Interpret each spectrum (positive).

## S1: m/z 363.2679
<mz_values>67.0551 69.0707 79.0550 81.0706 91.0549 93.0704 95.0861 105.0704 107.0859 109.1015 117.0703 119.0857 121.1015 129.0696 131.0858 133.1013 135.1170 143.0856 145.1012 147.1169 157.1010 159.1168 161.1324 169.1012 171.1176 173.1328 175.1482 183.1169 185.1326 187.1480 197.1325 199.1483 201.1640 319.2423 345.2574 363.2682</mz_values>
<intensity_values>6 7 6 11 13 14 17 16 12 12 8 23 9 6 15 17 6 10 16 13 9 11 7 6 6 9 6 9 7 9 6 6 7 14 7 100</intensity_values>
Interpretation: Composition C26H35O+; not identified further. CE 27.5.
Assigned peaks: 67.0551: C5H7+; 69.0707: C5H9+; 79.0550: C6H7+; 81.0706: C6H9+; 91.0549: C7H7+; 93.0704: C7H9+; 95.0861: C7H11+; 105.0704: C8H9+; 107.0859: C8H11+; 109.1015: C8H13+; 117.0703: C9H9+; 119.0857: C9H11+; 121.1015: C9H13+; 129.0696: C10H9+; 131.0858: C10H11+; 133.1013: C10H13+; 135.1170: C10H15+; 143.0856: C11H11+; 145.1012: C11H13+; 147.1169: C11H15+; 157.1010: C12H13+; 159.1168: C12H15+; 161.1324: C12H17+; 169.1012: C13H13+; 171.1176: C13H15+; 173.1328: C13H17+; 175.1482: C13H19+; 183.1169: C14H15+; 185.1326: C14H17+; 187.1480: C14H19+; 197.1325: C15H17+; 199.1483: C15H19+; 201.1640: C15H21+; 319.2423: C24H31+; 345.2574: C26H33+; 363.2682: C26H35O+ (precursor)

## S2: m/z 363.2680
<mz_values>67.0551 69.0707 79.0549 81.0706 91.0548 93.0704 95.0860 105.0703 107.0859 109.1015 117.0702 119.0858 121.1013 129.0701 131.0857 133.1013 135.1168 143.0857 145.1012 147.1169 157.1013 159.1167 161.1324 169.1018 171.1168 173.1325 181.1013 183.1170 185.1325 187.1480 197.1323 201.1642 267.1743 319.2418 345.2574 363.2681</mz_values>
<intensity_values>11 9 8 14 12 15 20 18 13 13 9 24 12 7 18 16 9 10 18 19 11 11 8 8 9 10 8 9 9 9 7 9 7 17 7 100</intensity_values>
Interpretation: Composition C26H35O+; not identified further. CE 27.5.
Assigned peaks: 67.0551: C5H7+; 69.0707: C5H9+; 79.0549: C6H7+; 81.0706: C6H9+; 91.0548: C7H7+; 93.0704: C7H9+; 95.0860: C7H11+; 105.0703: C8H9+; 107.0859: C8H11+; 109.1015: C8H13+; 117.0702: C9H9+; 119.0858: C9H11+; 121.1013: C9H13+; 129.0701: C10H9+; 131.0857: C10H11+; 133.1013: C10H13+; 135.1168: C10H15+; 143.0857: C11H11+; 145.1012: C11H13+; 147.1169: C11H15+; 157.1013: C12H13+; 159.1167: C12H15+; 161.1324: C12H17+; 169.1018: C13H13+; 171.1168: C13H15+; 173.1325: C13H17+; 181.1013: C14H13+; 183.1170: C14H15+; 185.1325: C14H17+; 187.1480: C14H19+; 197.1323: C15H17+; 201.1642: C15H21+; 267.1743: C19H23O+; 319.2418: C24H31+; 345.2574: C26H33+; 363.2681: C26H35O+ (precursor)

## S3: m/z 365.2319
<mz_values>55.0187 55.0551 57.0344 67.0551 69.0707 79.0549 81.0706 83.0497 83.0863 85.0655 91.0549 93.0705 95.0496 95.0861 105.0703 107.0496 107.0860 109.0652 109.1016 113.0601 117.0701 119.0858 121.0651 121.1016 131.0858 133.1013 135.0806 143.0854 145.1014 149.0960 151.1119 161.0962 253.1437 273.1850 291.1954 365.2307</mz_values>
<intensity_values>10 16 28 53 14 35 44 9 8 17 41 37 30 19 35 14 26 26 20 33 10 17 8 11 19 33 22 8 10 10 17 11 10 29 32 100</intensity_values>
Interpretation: Composition C21H33O5+; not identified further. CE 27.5.
Assigned peaks: 55.0187: C3H3O+; 55.0551: C4H7+; 57.0344: C3H5O+; 67.0551: C5H7+; 69.0707: C5H9+; 79.0549: C6H7+; 81.0706: C6H9+; 83.0497: C5H7O+; 83.0863: C6H11+; 85.0655: C5H9O+; 91.0549: C7H7+; 93.0705: C7H9+; 95.0496: C6H7O+; 95.0861: C7H11+; 105.0703: C8H9+; 107.0496: C7H7O+; 107.0860: C8H11+; 109.0652: C7H9O+; 109.1016: C8H13+; 113.0601: C6H9O2+; 117.0701: C9H9+; 119.0858: C9H11+; 121.0651: C8H9O+; 121.1016: C9H13+; 131.0858: C10H11+; 133.1013: C10H13+; 135.0806: C9H11O+; 143.0854: C11H11+; 145.1014: C11H13+; 149.0960: C10H13O+; 151.1119: C10H15O+; 161.0962: C11H13O+; 253.1437: C14H21O4+; 273.1850: C18H25O2+; 291.1954: C18H27O3+; 365.2307: C21H33O5+ (precursor)

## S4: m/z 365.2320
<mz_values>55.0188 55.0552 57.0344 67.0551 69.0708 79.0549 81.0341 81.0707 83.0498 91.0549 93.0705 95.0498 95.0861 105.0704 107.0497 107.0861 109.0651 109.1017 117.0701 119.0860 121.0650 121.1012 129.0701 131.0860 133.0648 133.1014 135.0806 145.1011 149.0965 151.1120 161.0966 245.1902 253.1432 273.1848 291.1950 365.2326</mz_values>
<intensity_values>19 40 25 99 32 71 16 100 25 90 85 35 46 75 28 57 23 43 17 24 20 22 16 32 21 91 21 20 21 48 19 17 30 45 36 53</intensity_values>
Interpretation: Composition C21H33O5+; not identified further. CE 27.5.
Assigned peaks: 55.0188: C3H3O+; 55.0552: C4H7+; 57.0344: C3H5O+; 67.0551: C5H7+; 69.0708: C5H9+; 79.0549: C6H7+; 81.0341: C5H5O+; 81.0707: C6H9+; 83.0498: C5H7O+; 91.0549: C7H7+; 93.0705: C7H9+; 95.0498: C6H7O+; 95.0861: C7H11+; 105.0704: C8H9+; 107.0497: C7H7O+; 107.0861: C8H11+; 109.0651: C7H9O+; 109.1017: C8H13+; 117.0701: C9H9+; 119.0860: C9H11+; 121.0650: C8H9O+; 121.1012: C9H13+; 129.0701: C10H9+; 131.0860: C10H11+; 133.0648: C9H9O+; 133.1014: C10H13+; 135.0806: C9H11O+; 145.1011: C11H13+; 149.0965: C10H13O+; 151.1120: C10H15O+; 161.0966: C11H13O+; 245.1902: C17H25O+; 253.1432: C14H21O4+; 273.1848: C18H25O2+; 291.1950: C18H27O3+; 365.2326: C21H33O5+ (precursor)

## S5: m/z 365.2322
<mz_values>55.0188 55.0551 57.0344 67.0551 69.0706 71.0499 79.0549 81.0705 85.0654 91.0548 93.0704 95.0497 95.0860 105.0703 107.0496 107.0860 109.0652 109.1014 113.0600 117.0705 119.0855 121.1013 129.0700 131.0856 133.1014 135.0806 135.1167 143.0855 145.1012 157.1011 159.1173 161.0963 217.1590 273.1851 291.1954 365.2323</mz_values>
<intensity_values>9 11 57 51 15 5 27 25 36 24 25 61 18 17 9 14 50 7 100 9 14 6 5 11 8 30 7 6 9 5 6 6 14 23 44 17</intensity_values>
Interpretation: Composition C21H33O5+; not identified further. CE 27.5.
Assigned peaks: 55.0188: C3H3O+; 55.0551: C4H7+; 57.0344: C3H5O+; 67.0551: C5H7+; 69.0706: C5H9+; 71.0499: C4H7O+; 79.0549: C6H7+; 81.0705: C6H9+; 85.0654: C5H9O+; 91.0548: C7H7+; 93.0704: C7H9+; 95.0497: C6H7O+; 95.0860: C7H11+; 105.0703: C8H9+; 107.0496: C7H7O+; 107.0860: C8H11+; 109.0652: C7H9O+; 109.1014: C8H13+; 113.0600: C6H9O2+; 117.0705: C9H9+; 119.0855: C9H11+; 121.1013: C9H13+; 129.0700: C10H9+; 131.0856: C10H11+; 133.1014: C10H13+; 135.0806: C9H11O+; 135.1167: C10H15+; 143.0855: C11H11+; 145.1012: C11H13+; 157.1011: C12H13+; 159.1173: C12H15+; 161.0963: C11H13O+; 217.1590: C15H21O+; 273.1851: C18H25O2+; 291.1954: C18H27O3+; 365.2323: C21H33O5+ (precursor)

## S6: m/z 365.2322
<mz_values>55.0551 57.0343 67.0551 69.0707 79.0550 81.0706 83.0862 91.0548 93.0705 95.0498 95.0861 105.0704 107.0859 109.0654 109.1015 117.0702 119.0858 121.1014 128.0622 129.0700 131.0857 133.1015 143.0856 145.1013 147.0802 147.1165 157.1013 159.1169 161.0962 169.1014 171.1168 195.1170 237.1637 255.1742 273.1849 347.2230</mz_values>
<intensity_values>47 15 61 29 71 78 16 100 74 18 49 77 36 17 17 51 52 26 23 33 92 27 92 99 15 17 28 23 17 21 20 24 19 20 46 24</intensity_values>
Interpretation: Composition C21H33O5+; not identified further. CE 27.5.
Assigned peaks: 55.0551: C4H7+; 57.0343: C3H5O+; 67.0551: C5H7+; 69.0707: C5H9+; 79.0550: C6H7+; 81.0706: C6H9+; 83.0862: C6H11+; 91.0548: C7H7+; 93.0705: C7H9+; 95.0498: C6H7O+; 95.0861: C7H11+; 105.0704: C8H9+; 107.0859: C8H11+; 109.0654: C7H9O+; 109.1015: C8H13+; 117.0702: C9H9+; 119.0858: C9H11+; 121.1014: C9H13+; 128.0622: C10H8+•; 129.0700: C10H9+; 131.0857: C10H11+; 133.1015: C10H13+; 143.0856: C11H11+; 145.1013: C11H13+; 147.0802: C10H11O+; 147.1165: C11H15+; 157.1013: C12H13+; 159.1169: C12H15+; 161.0962: C11H13O+; 169.1014: C13H13+; 171.1168: C13H15+; 195.1170: C15H15+; 237.1637: C18H21+; 255.1742: C18H23O+; 273.1849: C18H25O2+; 347.2230: C21H31O4+

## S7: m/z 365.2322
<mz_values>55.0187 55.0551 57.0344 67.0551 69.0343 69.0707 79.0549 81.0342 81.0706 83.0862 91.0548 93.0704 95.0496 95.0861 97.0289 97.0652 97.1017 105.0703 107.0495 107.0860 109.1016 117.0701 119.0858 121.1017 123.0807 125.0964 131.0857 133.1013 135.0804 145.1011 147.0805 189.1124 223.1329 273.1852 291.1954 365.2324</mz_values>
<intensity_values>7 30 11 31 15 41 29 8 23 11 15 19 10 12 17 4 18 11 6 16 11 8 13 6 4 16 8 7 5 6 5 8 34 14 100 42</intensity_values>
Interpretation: Composition C21H33O5+; not identified further. CE 27.5.
Assigned peaks: 55.0187: C3H3O+; 55.0551: C4H7+; 57.0344: C3H5O+; 67.0551: C5H7+; 69.0343: C4H5O+; 69.0707: C5H9+; 79.0549: C6H7+; 81.0342: C5H5O+; 81.0706: C6H9+; 83.0862: C6H11+; 91.0548: C7H7+; 93.0704: C7H9+; 95.0496: C6H7O+; 95.0861: C7H11+; 97.0289: C5H5O2+; 97.0652: C6H9O+; 97.1017: C7H13+; 105.0703: C8H9+; 107.0495: C7H7O+; 107.0860: C8H11+; 109.1016: C8H13+; 117.0701: C9H9+; 119.0858: C9H11+; 121.1017: C9H13+; 123.0807: C8H11O+; 125.0964: C8H13O+; 131.0857: C10H11+; 133.1013: C10H13+; 135.0804: C9H11O+; 145.1011: C11H13+; 147.0805: C10H11O+; 189.1124: C9H17O4+; 223.1329: C13H19O3+; 273.1852: C18H25O2+; 291.1954: C18H27O3+; 365.2324: C21H33O5+ (precursor)

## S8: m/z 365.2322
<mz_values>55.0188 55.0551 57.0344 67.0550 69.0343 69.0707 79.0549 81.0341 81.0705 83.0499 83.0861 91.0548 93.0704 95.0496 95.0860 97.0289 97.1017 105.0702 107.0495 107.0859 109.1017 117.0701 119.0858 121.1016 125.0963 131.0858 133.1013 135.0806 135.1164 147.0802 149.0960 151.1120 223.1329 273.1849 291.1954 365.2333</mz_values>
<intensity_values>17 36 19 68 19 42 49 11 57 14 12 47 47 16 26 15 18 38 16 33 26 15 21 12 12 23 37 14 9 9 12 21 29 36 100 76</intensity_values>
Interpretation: Composition C21H33O5+; not identified further. CE 27.5.
Assigned peaks: 55.0188: C3H3O+; 55.0551: C4H7+; 57.0344: C3H5O+; 67.0550: C5H7+; 69.0343: C4H5O+; 69.0707: C5H9+; 79.0549: C6H7+; 81.0341: C5H5O+; 81.0705: C6H9+; 83.0499: C5H7O+; 83.0861: C6H11+; 91.0548: C7H7+; 93.0704: C7H9+; 95.0496: C6H7O+; 95.0860: C7H11+; 97.0289: C5H5O2+; 97.1017: C7H13+; 105.0702: C8H9+; 107.0495: C7H7O+; 107.0859: C8H11+; 109.1017: C8H13+; 117.0701: C9H9+; 119.0858: C9H11+; 121.1016: C9H13+; 125.0963: C8H13O+; 131.0858: C10H11+; 133.1013: C10H13+; 135.0806: C9H11O+; 135.1164: C10H15+; 147.0802: C10H11O+; 149.0960: C10H13O+; 151.1120: C10H15O+; 223.1329: C13H19O3+; 273.1849: C18H25O2+; 291.1954: C18H27O3+; 365.2333: C21H33O5+ (precursor)

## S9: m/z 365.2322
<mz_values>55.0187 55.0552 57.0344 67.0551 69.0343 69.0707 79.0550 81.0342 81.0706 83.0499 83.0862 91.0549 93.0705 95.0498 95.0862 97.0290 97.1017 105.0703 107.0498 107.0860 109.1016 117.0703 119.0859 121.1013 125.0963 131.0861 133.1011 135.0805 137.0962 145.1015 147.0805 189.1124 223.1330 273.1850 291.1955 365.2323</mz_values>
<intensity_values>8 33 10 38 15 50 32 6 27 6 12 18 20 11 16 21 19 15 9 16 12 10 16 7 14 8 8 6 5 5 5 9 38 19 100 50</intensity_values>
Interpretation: Composition C21H33O5+; not identified further. CE 27.5.
Assigned peaks: 55.0187: C3H3O+; 55.0552: C4H7+; 57.0344: C3H5O+; 67.0551: C5H7+; 69.0343: C4H5O+; 69.0707: C5H9+; 79.0550: C6H7+; 81.0342: C5H5O+; 81.0706: C6H9+; 83.0499: C5H7O+; 83.0862: C6H11+; 91.0549: C7H7+; 93.0705: C7H9+; 95.0498: C6H7O+; 95.0862: C7H11+; 97.0290: C5H5O2+; 97.1017: C7H13+; 105.0703: C8H9+; 107.0498: C7H7O+; 107.0860: C8H11+; 109.1016: C8H13+; 117.0703: C9H9+; 119.0859: C9H11+; 121.1013: C9H13+; 125.0963: C8H13O+; 131.0861: C10H11+; 133.1011: C10H13+; 135.0805: C9H11O+; 137.0962: C9H13O+; 145.1015: C11H13+; 147.0805: C10H11O+; 189.1124: C9H17O4+; 223.1330: C13H19O3+; 273.1850: C18H25O2+; 291.1955: C18H27O3+; 365.2323: C21H33O5+ (precursor)

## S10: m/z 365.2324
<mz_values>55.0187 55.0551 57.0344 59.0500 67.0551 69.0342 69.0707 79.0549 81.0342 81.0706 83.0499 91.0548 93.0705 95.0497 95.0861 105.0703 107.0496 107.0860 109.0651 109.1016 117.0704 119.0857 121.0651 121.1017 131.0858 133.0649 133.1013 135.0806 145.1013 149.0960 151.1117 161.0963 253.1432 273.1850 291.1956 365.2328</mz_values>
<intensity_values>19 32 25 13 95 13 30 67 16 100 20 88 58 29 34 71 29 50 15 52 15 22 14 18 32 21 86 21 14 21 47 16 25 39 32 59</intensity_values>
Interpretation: Composition C21H33O5+; not identified further. CE 27.5.
Assigned peaks: 55.0187: C3H3O+; 55.0551: C4H7+; 57.0344: C3H5O+; 59.0500: C3H7O+; 67.0551: C5H7+; 69.0342: C4H5O+; 69.0707: C5H9+; 79.0549: C6H7+; 81.0342: C5H5O+; 81.0706: C6H9+; 83.0499: C5H7O+; 91.0548: C7H7+; 93.0705: C7H9+; 95.0497: C6H7O+; 95.0861: C7H11+; 105.0703: C8H9+; 107.0496: C7H7O+; 107.0860: C8H11+; 109.0651: C7H9O+; 109.1016: C8H13+; 117.0704: C9H9+; 119.0857: C9H11+; 121.0651: C8H9O+; 121.1017: C9H13+; 131.0858: C10H11+; 133.0649: C9H9O+; 133.1013: C10H13+; 135.0806: C9H11O+; 145.1013: C11H13+; 149.0960: C10H13O+; 151.1117: C10H15O+; 161.0963: C11H13O+; 253.1432: C14H21O4+; 273.1850: C18H25O2+; 291.1956: C18H27O3+; 365.2328: C21H33O5+ (precursor)

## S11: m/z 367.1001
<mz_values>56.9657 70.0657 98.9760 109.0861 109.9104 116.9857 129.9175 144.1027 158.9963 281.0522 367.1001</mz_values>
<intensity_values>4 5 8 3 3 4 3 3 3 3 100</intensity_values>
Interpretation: Unknown. CE 27.5.

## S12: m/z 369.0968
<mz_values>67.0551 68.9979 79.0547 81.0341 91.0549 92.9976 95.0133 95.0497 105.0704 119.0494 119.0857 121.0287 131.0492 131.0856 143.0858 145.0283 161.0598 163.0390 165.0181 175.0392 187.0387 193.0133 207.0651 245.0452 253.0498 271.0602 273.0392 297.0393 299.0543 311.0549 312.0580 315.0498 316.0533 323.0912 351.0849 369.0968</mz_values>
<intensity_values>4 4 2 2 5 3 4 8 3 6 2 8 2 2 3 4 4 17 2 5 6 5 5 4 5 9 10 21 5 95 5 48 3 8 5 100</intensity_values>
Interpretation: Composition C20H17O7+; not identified further. CE 27.5.
Assigned peaks: 67.0551: C5H7+; 91.0549: C7H7+; 95.0133: C5H3O2+; 95.0497: C6H7O+; 119.0494: C8H7O+; 121.0287: C7H5O2+; 145.0283: C9H5O2+; 161.0598: C10H9O2+; 163.0390: C9H7O3+; 175.0392: C10H7O3+; 187.0387: C11H7O3+; 193.0133: C9H5O5+; 207.0651: C11H11O4+; 253.0498: C15H9O4+; 271.0602: C15H11O5+; 273.0392: C14H9O6+; 297.0393: C16H9O6+; 311.0549: C17H11O6+; 315.0498: C16H11O7+; 323.0912: C19H15O5+; 369.0968: C20H17O7+ (precursor)

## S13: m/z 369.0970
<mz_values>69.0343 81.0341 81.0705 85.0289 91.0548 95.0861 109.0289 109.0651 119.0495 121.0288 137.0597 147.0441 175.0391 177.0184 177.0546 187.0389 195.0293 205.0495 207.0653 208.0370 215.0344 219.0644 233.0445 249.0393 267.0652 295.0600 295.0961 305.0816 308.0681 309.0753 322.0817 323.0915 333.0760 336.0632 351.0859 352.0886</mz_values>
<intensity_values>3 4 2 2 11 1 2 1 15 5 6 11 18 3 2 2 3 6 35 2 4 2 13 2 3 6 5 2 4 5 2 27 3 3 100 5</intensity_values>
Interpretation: Composition C20H17O7+; not identified further. CE 27.5.
Assigned peaks: 91.0548: C7H7+; 119.0495: C8H7O+; 121.0288: C7H5O2+; 137.0597: C8H9O2+; 147.0441: C9H7O2+; 175.0391: C10H7O3+; 205.0495: C11H9O4+; 207.0653: C11H11O4+; 233.0445: C12H9O5+; 295.0600: C17H11O5+; 295.0961: C18H15O4+; 309.0753: C18H13O5+; 323.0915: C19H15O5+; 351.0859: C20H15O6+

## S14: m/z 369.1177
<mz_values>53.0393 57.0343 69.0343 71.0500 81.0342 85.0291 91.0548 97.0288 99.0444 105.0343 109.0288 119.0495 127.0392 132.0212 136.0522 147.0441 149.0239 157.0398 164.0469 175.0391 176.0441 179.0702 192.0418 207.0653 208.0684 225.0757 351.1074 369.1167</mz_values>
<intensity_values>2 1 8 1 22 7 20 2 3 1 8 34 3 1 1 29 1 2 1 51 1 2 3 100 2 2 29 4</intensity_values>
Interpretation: Composition C17H21O9+; not identified further. Class: Cinnamic acids and derivatives. CE 27.5.
Assigned peaks: 69.0343: C4H5O+; 81.0342: C5H5O+; 85.0291: C4H5O2+; 91.0548: C7H7+; 109.0288: C6H5O2+; 119.0495: C8H7O+; 147.0441: C9H7O2+; 175.0391: C10H7O3+; 207.0653: C11H11O4+; 351.1074: C17H19O8+; 369.1167: C17H21O9+ (precursor)

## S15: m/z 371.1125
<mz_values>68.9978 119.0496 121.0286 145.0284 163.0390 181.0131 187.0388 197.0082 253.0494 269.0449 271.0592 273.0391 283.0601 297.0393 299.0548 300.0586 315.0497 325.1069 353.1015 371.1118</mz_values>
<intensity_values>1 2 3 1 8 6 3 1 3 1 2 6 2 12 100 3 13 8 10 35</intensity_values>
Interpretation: Composition C20H19O7+; not identified further. CE 27.5.
Assigned peaks: 163.0390: C9H7O3+; 181.0131: C8H5O5+; 273.0391: C14H9O6+; 297.0393: C16H9O6+; 299.0548: C16H11O6+; 315.0497: C16H11O7+; 325.1069: C19H17O5+; 353.1015: C20H17O6+; 371.1118: C20H19O7+ (precursor)

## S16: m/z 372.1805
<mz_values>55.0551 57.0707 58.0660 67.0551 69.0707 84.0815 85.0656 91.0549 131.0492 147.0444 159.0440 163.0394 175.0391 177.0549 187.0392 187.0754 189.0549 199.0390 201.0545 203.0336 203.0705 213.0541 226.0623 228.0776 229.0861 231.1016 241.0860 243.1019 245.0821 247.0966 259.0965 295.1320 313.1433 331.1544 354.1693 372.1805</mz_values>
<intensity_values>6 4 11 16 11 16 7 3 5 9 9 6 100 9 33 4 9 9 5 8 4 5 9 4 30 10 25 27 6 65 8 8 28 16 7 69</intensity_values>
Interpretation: Composition C21H26NO5+; not identified further. CE 27.5.
Assigned peaks: 55.0551: C4H7+; 58.0660: C3H8N+; 67.0551: C5H7+; 69.0707: C5H9+; 84.0815: C5H10N+; 85.0656: C5H9O+; 131.0492: C9H7O+; 147.0444: C9H7O2+; 159.0440: C10H7O2+; 163.0394: C9H7O3+; 175.0391: C10H7O3+; 177.0549: C10H9O3+; 187.0392: C11H7O3+; 189.0549: C11H9O3+; 199.0390: C12H7O3+; 201.0545: C12H9O3+; 203.0336: C11H7O4+; 213.0541: C13H9O3+; 229.0861: C14H13O3+; 231.1016: C14H15O3+; 241.0860: C15H13O3+; 243.1019: C15H15O3+; 245.0821: C14H13O4+; 247.0966: C14H15O4+; 259.0965: C15H15O4+; 313.1433: C19H21O4+; 331.1544: C19H23O5+; 372.1805: C21H26NO5+ (precursor)

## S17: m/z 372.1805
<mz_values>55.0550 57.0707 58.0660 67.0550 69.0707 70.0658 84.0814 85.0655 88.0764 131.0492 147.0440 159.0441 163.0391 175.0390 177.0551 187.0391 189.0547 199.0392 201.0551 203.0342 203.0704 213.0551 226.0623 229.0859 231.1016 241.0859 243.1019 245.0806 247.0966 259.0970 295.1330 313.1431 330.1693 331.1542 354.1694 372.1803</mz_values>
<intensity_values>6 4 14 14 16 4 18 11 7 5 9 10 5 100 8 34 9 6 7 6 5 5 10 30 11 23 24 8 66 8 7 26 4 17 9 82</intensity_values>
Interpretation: Composition C21H26NO5+; not identified further. CE 27.5.
Assigned peaks: 55.0550: C4H7+; 57.0707: C4H9+; 58.0660: C3H8N+; 67.0550: C5H7+; 69.0707: C5H9+; 70.0658: C4H8N+; 84.0814: C5H10N+; 85.0655: C5H9O+; 88.0764: C4H10NO+; 131.0492: C9H7O+; 147.0440: C9H7O2+; 159.0441: C10H7O2+; 163.0391: C9H7O3+; 175.0390: C10H7O3+; 177.0551: C10H9O3+; 187.0391: C11H7O3+; 189.0547: C11H9O3+; 199.0392: C12H7O3+; 201.0551: C12H9O3+; 203.0342: C11H7O4+; 203.0704: C12H11O3+; 213.0551: C13H9O3+; 229.0859: C14H13O3+; 231.1016: C14H15O3+; 241.0859: C15H13O3+; 243.1019: C15H15O3+; 245.0806: C14H13O4+; 247.0966: C14H15O4+; 259.0970: C15H15O4+; 295.1330: C19H19O3+; 313.1431: C19H21O4+; 331.1542: C19H23O5+; 372.1803: C21H26NO5+ (precursor)

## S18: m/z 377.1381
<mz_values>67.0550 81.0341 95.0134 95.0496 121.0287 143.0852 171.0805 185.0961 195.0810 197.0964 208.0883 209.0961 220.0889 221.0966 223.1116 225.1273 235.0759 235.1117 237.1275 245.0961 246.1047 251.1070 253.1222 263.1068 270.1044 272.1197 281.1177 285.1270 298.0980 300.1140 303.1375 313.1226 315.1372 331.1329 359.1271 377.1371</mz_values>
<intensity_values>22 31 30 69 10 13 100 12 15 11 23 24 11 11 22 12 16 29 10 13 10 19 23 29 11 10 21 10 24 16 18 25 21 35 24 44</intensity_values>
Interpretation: Composition C23H21O5+; not identified further. CE 27.5.
Assigned peaks: 67.0550: C5H7+; 81.0341: C5H5O+; 95.0134: C5H3O2+; 95.0496: C6H7O+; 121.0287: C7H5O2+; 143.0852: C11H11+; 171.0805: C12H11O+; 185.0961: C13H13O+; 195.0810: C14H11O+; 197.0964: C14H13O+; 208.0883: C15H12O+•; 209.0961: C15H13O+; 220.0889: C16H12O+•; 221.0966: C16H13O+; 223.1116: C16H15O+; 225.1273: C16H17O+; 235.0759: C16H11O2+; 235.1117: C17H15O+; 237.1275: C17H17O+; 245.0961: C18H13O+; 246.1047: C18H14O+•; 251.1070: C17H15O2+; 253.1222: C17H17O2+; 263.1068: C18H15O2+; 270.1044: C20H14O+•; 272.1197: C20H16O+•; 281.1177: C18H17O3+; 285.1270: C21H17O+; 300.1140: C21H16O2+•; 303.1375: C21H19O2+; 313.1226: C22H17O2+; 331.1329: C22H19O3+; 377.1371: C23H21O5+ (precursor)

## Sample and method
Study organism: Citrus trifoliata
Acquired on: Q Exactive
Project: Reference metabolome of Citrus trifoliata, several tissues, redundant spectra removed
